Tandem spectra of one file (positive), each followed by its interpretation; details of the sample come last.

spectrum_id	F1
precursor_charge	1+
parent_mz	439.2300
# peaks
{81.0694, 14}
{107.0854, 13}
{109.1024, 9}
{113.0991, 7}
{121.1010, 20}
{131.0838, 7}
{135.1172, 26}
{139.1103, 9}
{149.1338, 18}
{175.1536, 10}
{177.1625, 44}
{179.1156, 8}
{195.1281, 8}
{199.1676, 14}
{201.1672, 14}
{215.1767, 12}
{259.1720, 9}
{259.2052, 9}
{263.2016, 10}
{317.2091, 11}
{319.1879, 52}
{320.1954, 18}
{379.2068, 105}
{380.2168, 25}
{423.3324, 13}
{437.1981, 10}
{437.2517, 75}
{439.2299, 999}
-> Ion C21H36NaO8+, likely [M+Na]+ of C21H36O8; structure open. Likely class: Carboxylic acids and derivatives. (p = 0.94). It comes off at 5.7 min.
Peaks: 81.0694 C6H9+; 107.0854 C8H11+; 121.1010 C9H13+; 135.1172 C10H15+; 177.1625 C13H21+; 199.1676 C12H23O2+; 259.2052 C18H27O+ (loss of C3H9NaO7); 263.2016 C17H27O2+ (loss of C4H9NaO6); 379.2068 C19H32NaO6+ (loss of C2H4O2); 439.2299 precursor

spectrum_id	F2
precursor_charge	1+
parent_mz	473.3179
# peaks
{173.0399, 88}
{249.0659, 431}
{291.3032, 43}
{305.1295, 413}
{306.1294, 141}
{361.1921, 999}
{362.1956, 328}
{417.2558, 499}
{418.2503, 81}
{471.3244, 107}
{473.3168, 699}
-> Ion C29H46O3P+, likely [M+H]+ of C29H45O3P; structure open. (p = 0.91). It comes off at 8.3 min.
Peaks: 249.0659 C13H14O3P+; 291.3032 C21H39+ (loss of C8H7O3P); 305.1295 C17H22O3P+ (loss of C12H24); 361.1921 C21H30O3P+ (loss of C8H16); 417.2558 C25H38O3P+ (loss of C4H8); 473.3168 precursor
Ranked candidates for C29H45O3P [M+H]+: CC(C)(C)c1ccc(OP(C)(=O)Oc2ccc(C(C)(C)C)cc2C(C)(C)C)c(C(C)(C)C)c1: 0.25; bis(2,4-ditert-butylphenyl) methyl phosphite, COP(Oc1ccc(C(C)(C)C)cc1C(C)(C)C)Oc1ccc(C(C)(C)C)cc1C(C)(C)C: 0.14; Cc1cc(C(C)(C)C)c(OP(O)Oc2ccc(C(C)(C)C)cc2C(C)(C)C)c(C(C)(C)C)c1: 0.11; none of these: 0.50

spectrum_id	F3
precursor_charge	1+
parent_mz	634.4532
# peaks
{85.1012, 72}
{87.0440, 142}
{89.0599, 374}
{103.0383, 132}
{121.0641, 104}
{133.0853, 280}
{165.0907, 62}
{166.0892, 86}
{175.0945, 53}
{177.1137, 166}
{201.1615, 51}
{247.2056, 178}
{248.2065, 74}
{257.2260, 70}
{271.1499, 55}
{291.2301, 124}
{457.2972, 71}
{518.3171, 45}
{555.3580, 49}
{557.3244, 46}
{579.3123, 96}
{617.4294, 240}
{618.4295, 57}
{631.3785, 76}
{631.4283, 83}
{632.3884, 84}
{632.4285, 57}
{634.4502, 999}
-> Ion formula C33H64NO10+; adduct and structure open. (p = 1.00). It comes off at 6.4 min.
Peaks: 85.1012 C6H13+; 87.0440 C4H7O2+; 89.0599 C4H9O2+; 103.0383 C4H7O3+; 121.0641 C8H9O+; 165.0907 C10H13O2+; 247.2056 C17H27O+; 257.2260 C19H29+; 291.2301 C19H31O2+; 457.2972 C21H45O10+ (loss of C12H19N); 634.4502 precursor

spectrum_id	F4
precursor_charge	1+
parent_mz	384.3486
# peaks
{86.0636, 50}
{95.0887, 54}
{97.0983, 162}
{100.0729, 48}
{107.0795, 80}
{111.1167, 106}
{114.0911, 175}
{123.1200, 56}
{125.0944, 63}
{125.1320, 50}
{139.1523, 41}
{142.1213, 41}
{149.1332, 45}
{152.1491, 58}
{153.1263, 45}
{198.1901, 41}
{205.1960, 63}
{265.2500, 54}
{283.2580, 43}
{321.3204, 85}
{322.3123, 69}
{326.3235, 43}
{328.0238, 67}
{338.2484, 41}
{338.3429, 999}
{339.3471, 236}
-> Ion formula C23H46NO3+; adduct and structure open. (p = 0.97). It comes off at 7.7 min.
Peaks: 111.1167 C8H15+; 114.0911 C6H12NO+; 125.1320 C9H17+; 142.1213 C8H16NO+; 149.1332 C11H17+; 153.1263 C10H17O+; 338.3429 C22H44NO+ (loss of CH2O2)

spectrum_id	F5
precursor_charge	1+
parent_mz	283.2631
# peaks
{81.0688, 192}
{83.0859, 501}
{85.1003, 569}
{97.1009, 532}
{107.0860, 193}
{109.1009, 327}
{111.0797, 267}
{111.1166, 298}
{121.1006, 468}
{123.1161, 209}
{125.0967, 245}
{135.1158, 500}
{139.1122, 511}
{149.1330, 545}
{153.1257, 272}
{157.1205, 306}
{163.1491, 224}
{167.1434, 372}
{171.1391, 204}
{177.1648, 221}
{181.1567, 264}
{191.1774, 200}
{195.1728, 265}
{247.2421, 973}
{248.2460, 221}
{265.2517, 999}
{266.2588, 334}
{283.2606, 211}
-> Ion formula C18H35O2+; adduct and structure open. (p = 1.00). It comes off at 6.4 min.
Peaks: 81.0688 C6H9+; 83.0859 C6H11+; 85.1003 C6H13+ (loss of C12H22O2); 97.1009 C7H13+ (loss of C11H22O2); 107.0860 C8H11+ (loss of C10H24O2); 109.1009 C8H13+ (loss of C10H22O2); 111.0797 C7H11O+ (loss of C11H24O); 111.1166 C8H15+ (loss of C10H20O2); 121.1006 C9H13+ (loss of C9H22O2); 123.1161 C9H15+ (loss of C9H20O2); 125.0967 C8H13O+ (loss of C10H22O); 135.1158 C10H15+ (loss of C8H20O2); 139.1122 C9H15O+ (loss of C9H20O); 149.1330 C11H17+ (loss of C7H18O2); 167.1434 C11H19O+ (loss of C7H16O); 195.1728 C13H23O+ (loss of C5H12O); 247.2421 C18H31+ (loss of 2 H2O); 265.2517 C18H33O+ (loss of H2O); 283.2606 precursor

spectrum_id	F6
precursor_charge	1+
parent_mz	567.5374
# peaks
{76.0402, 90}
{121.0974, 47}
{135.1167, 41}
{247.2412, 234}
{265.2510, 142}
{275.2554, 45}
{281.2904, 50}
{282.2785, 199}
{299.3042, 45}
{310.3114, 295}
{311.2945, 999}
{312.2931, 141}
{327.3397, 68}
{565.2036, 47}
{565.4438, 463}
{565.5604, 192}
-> Ion formula C36H71O4+; adduct and structure open. (p = 0.99). It comes off at 9.7 min.
Peaks: 135.1167 C10H15+; 247.2412 C18H31+; 265.2510 C18H33O+; 311.2945 C20H39O2+

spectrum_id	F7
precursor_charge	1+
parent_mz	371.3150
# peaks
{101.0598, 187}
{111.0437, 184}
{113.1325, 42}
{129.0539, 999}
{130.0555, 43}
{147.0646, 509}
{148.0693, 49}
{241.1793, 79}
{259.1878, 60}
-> C22H42O4, [M+H]+: Di(2-ethylhexyl) adipate or an isomer (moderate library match). CCCCC(CC)COC(=O)CCCCC(=O)OCC(CC)CCCC. (Lipids and lipid-like molecules > Fatty Acyls). It comes off at 8.3 min.
Peaks: 101.0598 C5H9O2+; 111.0437 C6H7O2+; 129.0539 C6H9O3+; 147.0646 C6H11O4+; 241.1793 C14H25O3+ (loss of C8H18O)

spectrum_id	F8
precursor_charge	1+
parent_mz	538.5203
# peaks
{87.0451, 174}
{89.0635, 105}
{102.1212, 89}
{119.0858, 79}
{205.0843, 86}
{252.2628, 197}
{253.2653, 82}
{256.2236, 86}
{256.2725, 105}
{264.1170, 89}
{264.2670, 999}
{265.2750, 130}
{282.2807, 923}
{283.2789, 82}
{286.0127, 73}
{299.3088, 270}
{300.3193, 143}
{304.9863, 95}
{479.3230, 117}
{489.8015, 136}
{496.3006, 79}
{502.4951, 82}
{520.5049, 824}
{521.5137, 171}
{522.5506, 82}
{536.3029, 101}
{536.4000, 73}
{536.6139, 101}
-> Fragments are those of a ceramide. Mass fits Cer 18:1;O2/16:0, C34H67NO3, as [M+H]+. It comes off at 9.9 min.
Peaks: 119.0858 C9H11+; 264.2670 C18H34N+; 502.4951 C34H64NO+ (loss of 2 H2O); 520.5049 C34H66NO2+ (loss of H2O)

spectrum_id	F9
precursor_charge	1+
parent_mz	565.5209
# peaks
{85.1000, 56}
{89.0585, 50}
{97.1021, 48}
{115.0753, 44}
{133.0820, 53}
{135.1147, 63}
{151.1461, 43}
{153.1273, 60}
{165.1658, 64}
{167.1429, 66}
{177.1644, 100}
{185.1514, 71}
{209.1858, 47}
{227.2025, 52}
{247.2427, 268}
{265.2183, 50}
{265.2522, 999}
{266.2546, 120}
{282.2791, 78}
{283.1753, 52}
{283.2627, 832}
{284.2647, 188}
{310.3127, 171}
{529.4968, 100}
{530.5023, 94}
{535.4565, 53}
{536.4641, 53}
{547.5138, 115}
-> Ion formula C36H69O4+; adduct and structure open. (p = 1.00). It comes off at 8.7 min.
Peaks: 85.1000 C6H13+; 115.0753 C6H11O2+; 153.1273 C10H17O+; 167.1429 C11H19O+; 177.1644 C13H21+; 247.2427 C18H31+; 265.2522 C18H33O+; 283.2627 C18H35O2+; 529.4968 C36H65O2+ (loss of 2 H2O)

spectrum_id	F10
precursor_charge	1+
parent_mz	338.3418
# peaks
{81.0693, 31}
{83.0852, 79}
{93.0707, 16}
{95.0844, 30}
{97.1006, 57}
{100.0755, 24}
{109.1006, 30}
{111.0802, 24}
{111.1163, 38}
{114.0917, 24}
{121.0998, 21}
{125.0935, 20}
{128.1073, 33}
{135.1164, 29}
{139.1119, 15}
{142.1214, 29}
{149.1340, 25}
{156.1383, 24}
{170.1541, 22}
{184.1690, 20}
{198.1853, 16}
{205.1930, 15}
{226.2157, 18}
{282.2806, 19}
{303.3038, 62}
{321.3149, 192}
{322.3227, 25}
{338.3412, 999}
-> C22H43NO, seen as [M+H]+: FA 22:1 amide. (fatty acid amide). It comes off at 8.3 min.
Peaks: 81.0693 C6H9+; 83.0852 C6H11+; 93.0707 C7H9+; 95.0844 C7H11+; 97.1006 C7H13+; 100.0755 C5H10NO+; 109.1006 C8H13+; 111.0802 C7H11O+; 111.1163 C8H15+; 114.0917 C6H12NO+; 128.1073 C7H14NO+; 135.1164 C10H15+; 139.1119 C9H15O+ (loss of C13H29N); 142.1214 C8H16NO+ (loss of C14H28); 156.1383 C9H18NO+ (loss of C13H26); 170.1541 C10H20NO+ (loss of C12H24); 184.1690 C11H22NO+ (loss of C11H22); 198.1853 C12H24NO+ (loss of C10H20); 226.2157 C14H28NO+ (loss of C8H16); 303.3038 C22H39+ (loss of H2O + NH3); 321.3149 C22H41O+ (loss of NH3); 338.3412 precursor

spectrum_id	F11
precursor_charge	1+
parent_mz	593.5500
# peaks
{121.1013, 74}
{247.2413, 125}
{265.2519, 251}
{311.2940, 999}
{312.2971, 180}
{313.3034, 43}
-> Ion formula C38H73O4+; adduct and structure open. Likely class: Fatty Acyls. (p = 0.99). It comes off at 9.6 min.
Peaks: 121.1013 C9H13+; 247.2413 C18H31+; 265.2519 C18H33O+; 311.2940 C20H39O2+

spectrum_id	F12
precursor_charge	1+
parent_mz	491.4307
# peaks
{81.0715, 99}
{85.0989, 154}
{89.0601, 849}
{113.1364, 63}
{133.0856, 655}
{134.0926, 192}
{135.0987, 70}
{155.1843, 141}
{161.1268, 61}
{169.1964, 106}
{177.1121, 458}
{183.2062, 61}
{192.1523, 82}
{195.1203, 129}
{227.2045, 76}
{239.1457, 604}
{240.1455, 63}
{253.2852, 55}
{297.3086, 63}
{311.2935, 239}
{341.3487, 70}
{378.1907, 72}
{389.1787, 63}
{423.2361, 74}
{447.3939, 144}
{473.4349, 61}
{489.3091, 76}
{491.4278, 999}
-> Ion C28H59O6+, likely [M+H]+ of C28H58O6; structure open. (p = 0.91). It comes off at 8.5 min.
Ranked candidates for C28H58O6 [M+H]+: 2-[2-[2-[2-(2-octadecoxyethoxy)ethoxy]ethoxy]ethoxy]ethanol, CCCCCCCCCCCCCCCCCCOCCOCCOCCOCCOCCO: 0.46; none of these: 0.54

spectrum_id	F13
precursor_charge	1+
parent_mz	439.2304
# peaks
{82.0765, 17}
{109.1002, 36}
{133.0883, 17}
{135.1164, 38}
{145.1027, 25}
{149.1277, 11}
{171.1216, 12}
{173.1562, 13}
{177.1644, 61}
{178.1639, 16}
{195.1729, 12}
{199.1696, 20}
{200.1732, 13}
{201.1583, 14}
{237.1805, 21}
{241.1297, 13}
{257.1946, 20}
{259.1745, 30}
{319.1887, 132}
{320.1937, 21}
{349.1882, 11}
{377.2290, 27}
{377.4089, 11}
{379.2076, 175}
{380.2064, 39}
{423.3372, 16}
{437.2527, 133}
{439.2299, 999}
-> Ion C21H36NaO8+, likely [M+Na]+ of C21H36O8; structure open. Likely class: Carboxylic acids and derivatives. (p = 0.92). It comes off at 5.6 min.
Peaks: 109.1002 C8H13+; 135.1164 C10H15+; 177.1644 C13H21+; 195.1729 C13H23O+; 199.1696 C12H23O2+; 237.1805 C13H26NaO2+; 377.2290 C20H34NaO5+ (loss of CH2O3); 379.2076 C19H32NaO6+ (loss of C2H4O2); 439.2299 precursor

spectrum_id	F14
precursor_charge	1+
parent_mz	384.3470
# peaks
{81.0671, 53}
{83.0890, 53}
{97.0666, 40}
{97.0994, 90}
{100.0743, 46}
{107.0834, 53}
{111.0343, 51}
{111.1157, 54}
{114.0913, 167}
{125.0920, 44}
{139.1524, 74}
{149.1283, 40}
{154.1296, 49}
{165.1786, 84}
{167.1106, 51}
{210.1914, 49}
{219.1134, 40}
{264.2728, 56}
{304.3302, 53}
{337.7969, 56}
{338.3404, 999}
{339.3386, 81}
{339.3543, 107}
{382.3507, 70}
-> Ion formula C23H46NO3+; adduct and structure open. (p = 1.00). It comes off at 7.6 min.
Peaks: 111.1157 C8H15+; 114.0913 C6H12NO+; 338.3404 C22H44NO+ (loss of CH2O2)
Ranked candidates for C23H45NO3 [M+H]+: Serinolamide A, CCCCCCCCCCCCCC=CCCC(=O)N(C)C(CO)COC: 0.07; 5-(octadecylamino)-5-oxopentanoic acid, CCCCCCCCCCCCCCCCCCNC(=O)CCCC(=O)O: 0.04; none of these: 0.89

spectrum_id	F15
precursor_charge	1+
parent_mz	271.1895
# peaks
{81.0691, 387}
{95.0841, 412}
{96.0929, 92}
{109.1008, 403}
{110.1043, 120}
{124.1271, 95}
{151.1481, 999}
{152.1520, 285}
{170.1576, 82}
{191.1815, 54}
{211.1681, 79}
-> Ion C15H27O4+, likely [M+H]+ of C15H26O4; structure open. (p = 0.92). It comes off at 5.7 min.
Peaks: 81.0691 C6H9+ (loss of C9H18O4); 109.1008 C8H13+ (loss of C7H14O4); 151.1481 C11H19+ (loss of C4H8O4); 211.1681 C13H23O2+ (loss of C2H4O2)
Ranked candidates for C15H26O4 [M+H]+: [(Z)-2-acetyloxyundec-5-enyl] acetate, CCCCCC=CCCC(COC(C)=O)OC(C)=O: 0.08; CC(=O)OCCC1C(C)(C)CCCC1(C)OC(C)=O: 0.04; CCCCCC=CCC(CCOC(C)=O)OC(C)=O (in silico): 0.03; none of these: 0.85

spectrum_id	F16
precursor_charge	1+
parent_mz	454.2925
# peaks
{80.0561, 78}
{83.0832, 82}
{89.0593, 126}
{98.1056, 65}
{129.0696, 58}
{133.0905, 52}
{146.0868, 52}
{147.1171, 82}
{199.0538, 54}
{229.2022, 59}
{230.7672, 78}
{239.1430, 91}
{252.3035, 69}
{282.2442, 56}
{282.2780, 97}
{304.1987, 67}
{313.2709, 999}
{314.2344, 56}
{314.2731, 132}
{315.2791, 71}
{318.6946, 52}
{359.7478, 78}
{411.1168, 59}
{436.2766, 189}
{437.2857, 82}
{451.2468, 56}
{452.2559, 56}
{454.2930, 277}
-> Lipid: LPE 16:0 (C21H44NO7P, [M+H]+). It comes off at 5.8 min.
Peaks: 89.0593 C4H9O2+; 129.0696 C10H9+; 147.1171 C11H15+; 239.1430 C17H19O+; 282.2780 C18H36NO+ (loss of C3H9O6P); 454.2930 precursor

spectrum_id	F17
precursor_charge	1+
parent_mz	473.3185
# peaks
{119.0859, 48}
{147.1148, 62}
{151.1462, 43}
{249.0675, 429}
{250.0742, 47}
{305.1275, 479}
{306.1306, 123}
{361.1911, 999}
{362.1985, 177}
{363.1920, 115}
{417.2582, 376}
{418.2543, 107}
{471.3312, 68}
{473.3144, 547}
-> Ion C29H46O3P+, likely [M+H]+ of C29H45O3P; structure open. (p = 0.91). It comes off at 8.3 min.
Peaks: 119.0859 C9H11+; 249.0675 C13H14O3P+; 305.1275 C17H22O3P+ (loss of C12H24); 361.1911 C21H30O3P+ (loss of C8H16); 362.1985 C21H31O3P+•; 473.3144 precursor
Ranked candidates for C29H45O3P [M+H]+: CC(C)(C)c1ccc(OP(C)(=O)Oc2ccc(C(C)(C)C)cc2C(C)(C)C)c(C(C)(C)C)c1: 0.25; bis(2,4-ditert-butylphenyl) methyl phosphite, COP(Oc1ccc(C(C)(C)C)cc1C(C)(C)C)Oc1ccc(C(C)(C)C)cc1C(C)(C)C: 0.14; Cc1cc(C(C)(C)C)c(OP(O)Oc2ccc(C(C)(C)C)cc2C(C)(C)C)c(C(C)(C)C)c1: 0.11; none of these: 0.50

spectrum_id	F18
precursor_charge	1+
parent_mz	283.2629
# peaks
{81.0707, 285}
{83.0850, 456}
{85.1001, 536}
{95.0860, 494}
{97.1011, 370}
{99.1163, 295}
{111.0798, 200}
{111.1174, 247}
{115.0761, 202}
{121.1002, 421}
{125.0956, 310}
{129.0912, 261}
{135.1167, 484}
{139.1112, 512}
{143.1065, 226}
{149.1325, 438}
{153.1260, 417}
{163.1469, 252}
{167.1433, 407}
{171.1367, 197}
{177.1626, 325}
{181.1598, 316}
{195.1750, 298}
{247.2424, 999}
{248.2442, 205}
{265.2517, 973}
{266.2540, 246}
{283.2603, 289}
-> Ion formula C18H35O2+; adduct and structure open. (p = 1.00). It comes off at 6.4 min.
Peaks: 81.0707 C6H9+; 83.0850 C6H11+; 85.1001 C6H13+ (loss of C12H22O2); 95.0860 C7H11+ (loss of C11H24O2); 97.1011 C7H13+ (loss of C11H22O2); 99.1163 C7H15+ (loss of C11H20O2); 111.0798 C7H11O+ (loss of C11H24O); 111.1174 C8H15+ (loss of C10H20O2); 115.0761 C6H11O2+ (loss of C12H24); 121.1002 C9H13+ (loss of C9H22O2); 125.0956 C8H13O+ (loss of C10H22O); 129.0912 C7H13O2+ (loss of C11H22); 135.1167 C10H15+ (loss of C8H20O2); 139.1112 C9H15O+ (loss of C9H20O); 143.1065 C8H15O2+ (loss of C10H20); 149.1325 C11H17+ (loss of C7H18O2); 167.1433 C11H19O+ (loss of C7H16O); 171.1367 C10H19O2+ (loss of C8H16); 195.1750 C13H23O+ (loss of C5H12O); 247.2424 C18H31+ (loss of 2 H2O); 265.2517 C18H33O+ (loss of H2O); 283.2603 precursor

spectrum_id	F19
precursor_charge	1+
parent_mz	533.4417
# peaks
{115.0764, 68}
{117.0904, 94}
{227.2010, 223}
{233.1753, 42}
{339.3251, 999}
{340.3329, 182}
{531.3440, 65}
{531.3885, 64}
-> Ion C30H61O7+, likely [M+H]+ of C30H60O7; structure open. Likely class: Fatty Acyls. (p = 0.94). It comes off at 8.6 min.
Peaks: 117.0904 C6H13O2+; 227.2010 C14H27O2+; 233.1753 C12H25O4+; 339.3251 C22H43O2+ (loss of C8H18O5)
Ranked candidates for C30H60O7 [M+H]+: CCCCCCCCCCCCCCCCCCCC(=O)OCCOCCOCCOCCOCCO (in silico): 0.20; none of these: 0.80

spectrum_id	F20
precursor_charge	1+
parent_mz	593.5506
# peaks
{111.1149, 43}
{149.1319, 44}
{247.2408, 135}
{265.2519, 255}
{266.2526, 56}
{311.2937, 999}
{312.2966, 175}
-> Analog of DG 36:2; mass difference -27.9949, -CO. Ion C38H73O4+, neutral C38H72O4. The formula is firmer than the structure. It comes off at 9.6 min.
Peaks: 149.1319 C11H17+; 247.2408 C18H31+; 265.2519 C18H33O+; 311.2937 C20H39O2+

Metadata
Sample origin: Homo sapiens
Mass spectrometer: maXis
Study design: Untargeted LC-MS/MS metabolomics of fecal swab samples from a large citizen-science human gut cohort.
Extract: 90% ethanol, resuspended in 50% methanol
Clinical group: healthy
Material: feces
Data set: AmericanGut3K dataset
Keywords: Fecal
MassIVE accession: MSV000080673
